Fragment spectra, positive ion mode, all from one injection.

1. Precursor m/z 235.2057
57.0704 49 C4H9+
81.0702 82 C6H9+
95.0857 98 C7H11+
97.0649 45 C6H9O+
119.0857 77 C9H11+
121.1012 47 C9H13+
175.1117 47
179.1066 43
217.1943 39 C16H25+ loss of H2O
235.2067 100 C16H27O+ (precursor)
Interpretation: The ion is C16H27O+. Estimated probability 0.99. Eluted at 3.2 min.

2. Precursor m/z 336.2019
55.0547 17 C4H7+
69.0338 7 C4H5O+
73.0650 9 C4H9O+
83.0493 52 C5H7O+
87.0442 8 C4H7O2+
101.0598 40 C5H9O2+
115.0754 100 C6H11O2+
133.0860 11 C6H13O3+
169.0861 6 C9H13O3+
215.1281 8 C11H19O4+
Interpretation: C15H30NO7+; most likely C15H26O7 as [M+NH4]+. No structure assigned. Estimated probability 1.00. Eluted at 3.2 min.

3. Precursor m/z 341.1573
67.0546 2 C5H7+
93.0699 1
95.0854 2
109.1012 2 C8H13+
127.0367 4 C4H8NaO3+
223.0939 5 C10H16NaO4+
227.0893 26 C9H16NaO5+
237.1098 39 C11H18NaO4+
238.1129 2
341.1574 100 C15H26NaO7+ (precursor)
Interpretation: The ion is C15H26NaO7+. Estimated probability 0.95. Eluted at 3.2 min.

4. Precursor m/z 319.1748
55.0548 31 C4H7+
59.0496 21 C3H7O+
69.0338 34 C4H5O+
73.0651 14 C4H9O+
83.0493 73 C5H7O+
87.0442 22 C4H7O2+
101.0598 80 C5H9O2+
115.0755 100 C6H11O2+
119.0703 16 C5H11O3+
133.0860 9 C6H13O3+
Interpretation: C15H27O7+; most likely C15H26O7 as [M+H]+. No structure assigned. Estimated probability 0.99. Eluted at 3.2 min.

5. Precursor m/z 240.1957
69.0703 30 C5H9+
81.0702 36 C6H9+
83.0859 29 C6H11+
89.0596 44
95.0856 52 C7H11+
121.1014 42 C9H13+
163.1486 33 C12H19+ loss of C2H7NO2
177.1636 31 C13H21+ loss of CH5NO2
194.1906 61 C13H24N+ loss of CH2O2
240.1964 100 C14H26NO2+ (precursor)
Interpretation: The ion is C14H26NO2+. Estimated probability 0.93. Eluted at 3.3 min.

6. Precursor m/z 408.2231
55.0548 6 C4H7+
59.0496 31 C3H7O+
69.0338 32 C4H5O+
83.0493 16 C5H7O+
87.0441 28 C4H7O2+
101.0598 100 C5H9O2+
115.0755 46 C6H11O2+
119.0704 9 C5H11O3+
187.0965 22 C9H15O4+
201.1123 14 C10H17O4+
Interpretation: C18H34NO9+; most likely C18H30O9 as [M+NH4]+. No structure assigned. Class: Carboxylic acids and derivatives. Estimated probability 0.95. Eluted at 3.3 min.

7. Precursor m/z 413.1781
87.0440 5 C4H7O2+
209.0787 12 C9H14NaO4+
213.0740 9 C8H14NaO5+
223.0949 9 C10H16NaO4+
227.0889 8 C9H16NaO5+
295.1160 9 C13H20NaO6+
299.1105 4 C12H20NaO7+
309.1304 15 C14H22NaO6+
313.1259 17 C13H22NaO7+
413.1786 100 C18H30NaO9+ (precursor)
Interpretation: C18H30NaO9+; most likely C18H30O9 as [M+Na]+. No structure assigned. Estimated probability 0.97. Eluted at 3.3 min.
Candidates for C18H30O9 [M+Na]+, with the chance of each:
- CCOC(=O)CC(C)OC(=O)CC(C)OC(=O)CC(C)OC(=O)CC(C)O (in silico) (0.19)
- none of these (0.81)

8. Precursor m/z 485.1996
101.0598 7 C5H9O2+
195.0625 9 C8H12NaO4+
209.0787 10 C9H14NaO4+
213.0739 10 C8H14NaO5+
281.0997 5 C12H18NaO6+
295.1149 24 C13H20NaO6+
299.1095 33 C12H20NaO7+
381.1535 9
385.1473 15 C16H26NaO9+
485.2007 100 C21H34NaO11+ (precursor)
Interpretation: C21H34NaO11+; most likely C21H34O11 as [M+Na]+. No structure assigned. Class: Carboxylic acids and derivatives. Estimated probability 0.97. Eluted at 3.3 min.
Candidates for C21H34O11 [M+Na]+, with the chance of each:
- COC(=O)CC(C)OC(=O)CC(C)OC(=O)CC(C)OC(=O)CC(C)OC(=O)CC(C)O (in silico) (0.23)
- none of these (0.77)

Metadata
Source given for the study: environmental samples
Acquired on: Q Exactive
Preparation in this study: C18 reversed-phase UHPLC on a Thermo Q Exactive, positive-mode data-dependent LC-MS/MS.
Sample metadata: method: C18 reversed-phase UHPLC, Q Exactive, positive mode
Project: EMP 500 Metabolomics
